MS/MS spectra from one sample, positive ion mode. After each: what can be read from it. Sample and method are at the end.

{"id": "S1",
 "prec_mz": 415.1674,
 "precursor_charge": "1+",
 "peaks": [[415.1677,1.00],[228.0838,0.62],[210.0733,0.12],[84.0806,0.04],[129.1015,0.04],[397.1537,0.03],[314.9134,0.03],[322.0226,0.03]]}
Ion C16H28N2NaO9+, likely [M+Na]+ of C16H28N2O9; structure open. Likely class: Organooxygen compounds. Confidence 0.98. Eluted at 0.4 min.
Peak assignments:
- 415.1677: C16H28N2NaO9+ (precursor)
- 228.0838: C8H15NNaO5+
- 210.0733: C8H13NNaO4+
- 129.1015: C6H13N2O+
- 84.0806: C5H10N+
Possible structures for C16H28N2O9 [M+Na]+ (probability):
- alpha-FucpNAc-(1->3)-FucpNAc, CC(=O)NC1C(OC2C(O)C(C)OC(O)C2NC(C)=O)OC(C)C(O)C1O: 0.24
- CC(=O)NC1C(C)OC(OC2C(O)C(O)OC(C)C2NC(C)=O)C(O)C1O: 0.07
- CC(=O)NC1CC(O)C(CO)OC1OC1C(CO)OCC(NC(C)=O)C1O: 0.03
- not listed: 0.66

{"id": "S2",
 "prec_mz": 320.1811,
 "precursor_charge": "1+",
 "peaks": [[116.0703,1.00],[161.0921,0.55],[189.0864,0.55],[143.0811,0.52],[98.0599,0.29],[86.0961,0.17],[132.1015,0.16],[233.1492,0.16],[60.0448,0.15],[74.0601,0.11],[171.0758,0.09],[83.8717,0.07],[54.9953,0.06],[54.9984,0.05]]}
Ion C13H26N3O6+, likely [M+H]+ of C13H25N3O6; structure open. Confidence 0.98. Eluted at 0.7 min.
Peak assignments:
- 233.1492: C10H21N2O4+ (loss of C3H5NO2)
- 189.0864: C7H13N2O4+
- 171.0758: C7H11N2O3+
- 161.0921: C6H13N2O3+
- 143.0811: C6H11N2O2+
- 132.1015: C6H14NO2+
- 116.0703: C5H10NO2+
- 98.0599: C5H8NO+
- 86.0961: C5H12N+
- 74.0601: C3H8NO+
- 60.0448: C2H6NO+
Possible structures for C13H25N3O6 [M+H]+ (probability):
- Ser-Thr-Ile, CCC(C)C(NC(=O)C(NC(=O)C(N)CO)C(C)O)C(=O)O: 0.11
- Ser-Thr-Leu, CC(C)CC(NC(=O)C(NC(=O)C(N)CO)C(C)O)C(=O)O: 0.10
- not listed: 0.79

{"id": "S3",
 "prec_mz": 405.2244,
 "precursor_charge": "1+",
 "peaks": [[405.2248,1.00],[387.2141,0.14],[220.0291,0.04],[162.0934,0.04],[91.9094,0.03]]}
Ion formula C21H34NaO6+; adduct and structure open. Confidence 0.94. Eluted at 3.0 min.
Peak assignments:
- 405.2248: C21H34NaO6+ (precursor)
- 387.2141: C21H32NaO5+ (loss of H2O)
Possible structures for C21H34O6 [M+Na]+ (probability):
- Stemphyloxin I, CCC(CO)C1C(C)(O)C(=O)C2CC(C)(O)CC(C)C2C1(C)C(=O)C=CO: 0.33
- Bicycloalternarene B, CC(=CCCC(C)(O)C1CC2=C(CCC(O)C2=O)O1)CCC(O)C(C)(C)O: 0.05
- Bicycloalternarene A, CC(C)=CCCC(C)(O)C(O)CCC(C)(O)C1CC2=C(CCC(O)C2=O)O1: 0.03
- not listed: 0.59

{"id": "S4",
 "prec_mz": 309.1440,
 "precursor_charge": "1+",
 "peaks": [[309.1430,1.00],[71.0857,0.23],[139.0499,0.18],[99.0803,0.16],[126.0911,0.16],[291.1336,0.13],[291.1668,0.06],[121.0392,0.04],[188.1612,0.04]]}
Ion C15H21N2O5+, likely [M+H]+ of C15H20N2O5; structure open. Confidence 0.91. Eluted at 3.1 min.
Peak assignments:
- 309.1430: C15H21N2O5+ (precursor)
- 291.1336: C15H19N2O4+ (loss of H2O)
- 139.0499: C6H7N2O2+
- 126.0911: C7H12NO+
- 121.0392: C6H5N2O+
- 99.0803: C6H11O+
- 71.0857: C5H11+

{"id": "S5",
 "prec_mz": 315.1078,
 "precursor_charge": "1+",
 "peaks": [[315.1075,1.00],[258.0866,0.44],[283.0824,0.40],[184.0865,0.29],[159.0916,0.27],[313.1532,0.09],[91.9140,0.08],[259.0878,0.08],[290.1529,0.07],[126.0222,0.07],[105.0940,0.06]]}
Ion C15H15N4O4+, likely [M+H]+ of C15H14N4O4; structure open. Likely class: Pteridines and derivatives. Confidence 0.92. Eluted at 3.1 min.
Peak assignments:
- 315.1075: C15H15N4O4+ (precursor)
- 283.0824: C14H11N4O3+ (loss of CH4O)
- 258.0866: C13H12N3O3+ (loss of C2H3NO)
- 184.0865: C11H10N3+
- 159.0916: C10H11N2+

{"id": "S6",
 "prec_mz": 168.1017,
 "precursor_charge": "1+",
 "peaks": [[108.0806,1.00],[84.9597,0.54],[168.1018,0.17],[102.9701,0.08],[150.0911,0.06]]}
Ion C9H14NO2+, likely [M+H]+ of C9H13NO2; structure open. Confidence 0.99. Eluted at 3.4 min.
Peak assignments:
- 168.1018: C9H14NO2+ (precursor)
- 150.0911: C9H12NO+ (loss of H2O)
- 108.0806: C7H10N+ (loss of C2H4O2)

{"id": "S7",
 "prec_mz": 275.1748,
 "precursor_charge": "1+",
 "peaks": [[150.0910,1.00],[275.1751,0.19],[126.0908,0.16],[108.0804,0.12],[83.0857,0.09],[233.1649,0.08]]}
Best ion formula, uncertain: C16H23N2O2+. Confidence 0.73. Eluted at 3.7 min.
Peak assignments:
- 275.1751: C16H23N2O2+ (precursor)
- 233.1649: C14H21N2O+ (loss of C2H2O)
- 150.0910: C9H12NO+
- 126.0908: C7H12NO+
- 108.0804: C7H10N+
- 83.0857: C6H11+

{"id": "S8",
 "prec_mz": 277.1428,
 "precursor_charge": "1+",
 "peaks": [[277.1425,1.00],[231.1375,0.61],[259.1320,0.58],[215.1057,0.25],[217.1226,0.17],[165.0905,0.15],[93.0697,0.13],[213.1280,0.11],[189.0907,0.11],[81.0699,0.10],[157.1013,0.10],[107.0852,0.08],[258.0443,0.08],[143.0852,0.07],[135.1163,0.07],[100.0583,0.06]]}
Ion formula C16H21O4+; adduct and structure open. Confidence 0.99. Eluted at 3.9 min.
Peak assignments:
- 277.1425: C16H21O4+ (precursor)
- 259.1320: C16H19O3+ (loss of H2O)
- 231.1375: C15H19O2+ (loss of CH2O2)
- 217.1226: C14H17O2+ (loss of C2H4O2)
- 215.1057: C14H15O2+ (loss of C2H6O2)
- 213.1280: C15H17O+ (loss of CH2O2 + H2O)
- 189.0907: C12H13O2+ (loss of C4H8O2)
- 165.0905: C10H13O2+
- 157.1013: C12H13+
- 143.0852: C11H11+
- 135.1163: C10H15+
- 107.0852: C8H11+
- 93.0697: C7H9+
- 81.0699: C6H9+
Possible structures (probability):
- CC(=CCC1=C(C)C(=O)C(C)=C(C)C1=O)CCC(=O)O as [M+H]+: 0.23
- CC1=C(C)C(=O)C(CCC2(C)CCC(=O)O2)=C(C)C1=O as [M+H]+: 0.13
- Tocopheronic acid, CC1=C(C)C(=O)C(CCC(C)(O)CCC(=O)O)=C(C)C1=O as [M+H-H2O]+: 0.10
- not listed: 0.54

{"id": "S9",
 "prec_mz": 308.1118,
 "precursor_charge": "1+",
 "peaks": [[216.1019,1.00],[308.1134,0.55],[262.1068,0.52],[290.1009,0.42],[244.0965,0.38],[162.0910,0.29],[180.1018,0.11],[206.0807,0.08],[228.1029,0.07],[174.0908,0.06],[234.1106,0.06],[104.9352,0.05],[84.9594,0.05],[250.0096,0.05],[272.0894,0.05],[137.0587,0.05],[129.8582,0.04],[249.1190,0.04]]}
Ion C15H18NO6+, likely [M+H]+ of C15H17NO6; structure open. Confidence 0.85. Eluted at 3.9 min.
Peak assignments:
- 308.1134: C15H18NO6+ (precursor)
- 290.1009: C15H16NO5+ (loss of H2O)
- 262.1068: C14H16NO4+ (loss of CH2O2)
- 244.0965: C14H14NO3+ (loss of CH2O2 + H2O)
- 216.1019: C13H14NO2+ (loss of C2H4O4)
- 206.0807: C11H12NO3+
- 180.1018: C10H14NO2+
- 174.0908: C11H12NO+
- 162.0910: C10H12NO+
- 137.0587: C8H9O2+

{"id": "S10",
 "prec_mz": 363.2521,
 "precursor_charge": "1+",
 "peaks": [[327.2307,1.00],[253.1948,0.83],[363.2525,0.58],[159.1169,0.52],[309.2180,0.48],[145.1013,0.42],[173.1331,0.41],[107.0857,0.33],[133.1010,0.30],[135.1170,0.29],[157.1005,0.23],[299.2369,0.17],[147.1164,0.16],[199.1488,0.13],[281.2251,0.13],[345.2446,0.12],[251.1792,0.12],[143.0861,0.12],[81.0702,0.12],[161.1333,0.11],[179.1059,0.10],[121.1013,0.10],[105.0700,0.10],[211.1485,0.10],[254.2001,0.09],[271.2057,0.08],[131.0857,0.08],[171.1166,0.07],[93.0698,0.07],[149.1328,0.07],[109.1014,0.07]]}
Ion C22H35O4+, likely [M+H]+ of C22H34O4; structure open. Likely class: Steroids and steroid derivatives. Confidence 0.84. Eluted at 4.1 min.
Peak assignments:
- 363.2525: C22H35O4+ (precursor)
- 327.2307: C22H31O2+ (loss of 2 H2O)
- 299.2369: C21H31O+ (loss of CH2O2 + H2O)
- 281.2251: C21H29+ (loss of CH6O4)
- 271.2057: C19H27O+ (loss of C3H8O3)
- 253.1948: C19H25+
- 251.1792: C19H23+
- 179.1059: C11H15O2+
- 173.1331: C13H17+
- 171.1166: C13H15+
- 159.1169: C12H15+
- 157.1005: C12H13+
- 149.1328: C11H17+
- 147.1164: C11H15+
- 145.1013: C11H13+
- 143.0861: C11H11+
- 135.1170: C10H15+
- 133.1010: C10H13+
- 131.0857: C10H11+
- 121.1013: C9H13+
- 109.1014: C8H13+
- 107.0857: C8H11+
- 105.0700: C8H9+
- 93.0698: C7H9+
- 81.0702: C6H9+
Possible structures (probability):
- Dinorhyocholic acid, CC(C(=O)O)C1CCC2C3C(O)C(O)C4CC(O)CCC4(C)C3CCC12C as [M+H-H2O]+: 0.12
- CC1C(=O)OC2CC3C4CCC5CC(O)C(O)CC5(C)C4CCC3(C)C21 as [M+H]+: 0.09
- CC(C(=O)O)C1CCC2C3CCC4CC(O)CCC4(C)C3C(=O)CC12C as [M+H]+: 0.08
- Dinoravicholic acid, CC(C(=O)O)C1C(O)CC2C3C(O)CC4CC(O)CCC4(C)C3CCC21C as [M+H-H2O]+: 0.07
- not listed: 0.64

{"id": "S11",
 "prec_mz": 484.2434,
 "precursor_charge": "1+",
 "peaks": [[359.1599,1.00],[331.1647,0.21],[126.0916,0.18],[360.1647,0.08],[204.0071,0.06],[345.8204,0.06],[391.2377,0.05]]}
Ion formula C26H34N3O6+; adduct and structure open. Likely class: Tetrapyrroles and derivatives. Confidence 0.98. Eluted at 4.1 min.
Peak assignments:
- 391.2377: C25H31N2O2+ (loss of CH3NO4)
- 359.1599: C19H23N2O5+
- 331.1647: C18H23N2O4+
- 126.0916: C7H12NO+

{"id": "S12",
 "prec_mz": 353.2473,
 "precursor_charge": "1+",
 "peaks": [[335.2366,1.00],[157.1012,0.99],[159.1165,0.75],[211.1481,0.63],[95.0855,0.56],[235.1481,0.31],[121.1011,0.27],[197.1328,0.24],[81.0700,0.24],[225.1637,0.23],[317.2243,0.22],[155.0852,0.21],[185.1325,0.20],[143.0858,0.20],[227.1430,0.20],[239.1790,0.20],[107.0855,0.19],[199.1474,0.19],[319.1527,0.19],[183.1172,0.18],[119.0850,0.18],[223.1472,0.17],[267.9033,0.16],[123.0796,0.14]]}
No annotation. Eluted at 4.4 min.

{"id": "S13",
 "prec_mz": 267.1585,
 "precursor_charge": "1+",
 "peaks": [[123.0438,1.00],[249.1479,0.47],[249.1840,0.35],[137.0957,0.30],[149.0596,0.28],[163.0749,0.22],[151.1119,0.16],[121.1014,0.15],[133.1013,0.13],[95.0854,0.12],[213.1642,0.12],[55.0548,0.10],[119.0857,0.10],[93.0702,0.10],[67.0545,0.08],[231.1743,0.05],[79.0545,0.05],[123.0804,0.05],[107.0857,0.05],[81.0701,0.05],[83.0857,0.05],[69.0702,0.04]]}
Ion C15H23O4+, likely [M+H]+ of C15H22O4; structure open. Confidence 0.98. Eluted at 4.4 min.
Peak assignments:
- 249.1479: C15H21O3+ (loss of H2O)
- 163.0749: C10H11O2+
- 151.1119: C10H15O+
- 149.0596: C9H9O2+
- 137.0957: C9H13O+
- 133.1013: C10H13+
- 123.0804: C8H11O+
- 123.0438: C7H7O2+
- 121.1014: C9H13+
- 119.0857: C9H11+
- 107.0857: C8H11+
- 95.0854: C7H11+
- 93.0702: C7H9+
- 83.0857: C6H11+
- 81.0701: C6H9+
- 79.0545: C6H7+
- 69.0702: C5H9+
- 67.0545: C5H7+
- 55.0548: C4H7+
Possible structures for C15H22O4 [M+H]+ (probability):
- O=C(O)CCCCCCCCc1ccc(O)c(O)c1: 0.22
- O=C(O)CCCCCCCCc1cc(O)cc(O)c1 (in silico): 0.03
- not listed: 0.75

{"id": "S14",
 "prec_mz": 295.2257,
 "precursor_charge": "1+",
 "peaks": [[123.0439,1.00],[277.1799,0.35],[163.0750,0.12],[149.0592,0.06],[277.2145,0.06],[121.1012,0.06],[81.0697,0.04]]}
Ion formula C18H31O3+; adduct and structure open. Confidence 0.99. Eluted at 5.1 min.
Peak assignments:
- 149.0592: C9H9O2+
- 123.0439: C7H7O2+
- 121.1012: C9H13+
- 81.0697: C6H9+

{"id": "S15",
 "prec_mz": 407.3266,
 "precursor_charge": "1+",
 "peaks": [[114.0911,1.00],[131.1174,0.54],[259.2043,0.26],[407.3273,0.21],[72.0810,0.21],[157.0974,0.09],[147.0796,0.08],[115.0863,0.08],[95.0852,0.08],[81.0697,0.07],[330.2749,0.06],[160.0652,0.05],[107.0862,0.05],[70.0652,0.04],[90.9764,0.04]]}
Ion formula C24H43N2O3+; adduct and structure open. Confidence 0.94. Eluted at 5.2 min.
Peak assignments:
- 407.3273: C24H43N2O3+ (precursor)
- 259.2043: C18H27O+
- 157.0974: C7H13N2O2+
- 147.0796: C10H11O+
- 131.1174: C6H15N2O+
- 115.0863: C5H11N2O+
- 114.0911: C6H12NO+
- 107.0862: C8H11+
- 95.0852: C7H11+
- 81.0697: C6H9+
- 72.0810: C4H10N+
- 70.0652: C4H8N+

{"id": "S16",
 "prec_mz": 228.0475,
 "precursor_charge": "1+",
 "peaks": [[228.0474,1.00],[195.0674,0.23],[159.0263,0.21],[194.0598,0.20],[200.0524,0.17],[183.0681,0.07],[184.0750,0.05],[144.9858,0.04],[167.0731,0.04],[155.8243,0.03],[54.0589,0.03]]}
Ion formula C13H10NOS+; adduct and structure open. Confidence 1.00. Eluted at 5.6 min.
Peak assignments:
- 228.0474: C13H10NOS+ (precursor)
- 200.0524: C12H10NS+ (loss of CO)
- 195.0674: C13H9NO+•
- 194.0598: C13H8NO+ (loss of H2S)
- 184.0750: C12H10NO+ (loss of CS)
- 183.0681: C12H9NO+•
- 167.0731: C12H9N+•
- 159.0263: C10H7S+ (loss of C3H3NO)

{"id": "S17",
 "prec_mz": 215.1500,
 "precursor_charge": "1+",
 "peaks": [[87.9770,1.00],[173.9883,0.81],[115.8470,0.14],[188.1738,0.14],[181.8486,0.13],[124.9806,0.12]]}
No annotation. Eluted at 11.4 min.

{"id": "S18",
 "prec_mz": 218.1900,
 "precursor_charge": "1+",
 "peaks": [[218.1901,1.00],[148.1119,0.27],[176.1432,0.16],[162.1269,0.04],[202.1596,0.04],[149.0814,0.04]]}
Ion C15H24N+, likely [M+H]+ of C15H23N; structure open. Confidence 0.80. Eluted at 11.7 min.
Peak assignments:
- 218.1901: C15H24N+ (precursor)
- 202.1596: C14H20N+ (loss of CH4)
- 176.1432: C12H18N+ (loss of C3H6)
- 162.1269: C11H16N+ (loss of C4H8)
- 148.1119: C10H14N+ (loss of C5H10)
Possible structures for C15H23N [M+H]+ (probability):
- C=C(C)C1CCC(C)C2=C(C1)C(C)CC2=N (in silico): 0.05
- 3,5,5,8,8-pentamethyl-6,7-dihydronaphthalen-2-amine, Cc1cc2c(cc1N)C(C)(C)CCC2(C)C: 0.05
- not listed: 0.90

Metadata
Organism or sample type: Rattus
Mass spectrometer: Q Exactive
Preparation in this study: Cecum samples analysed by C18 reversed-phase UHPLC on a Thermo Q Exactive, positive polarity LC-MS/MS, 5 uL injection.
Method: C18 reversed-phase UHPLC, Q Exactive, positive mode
Material: cecum
Title: SEED - Rat Cecum
Keywords: SEED, CMI, rat, cecum
Accession: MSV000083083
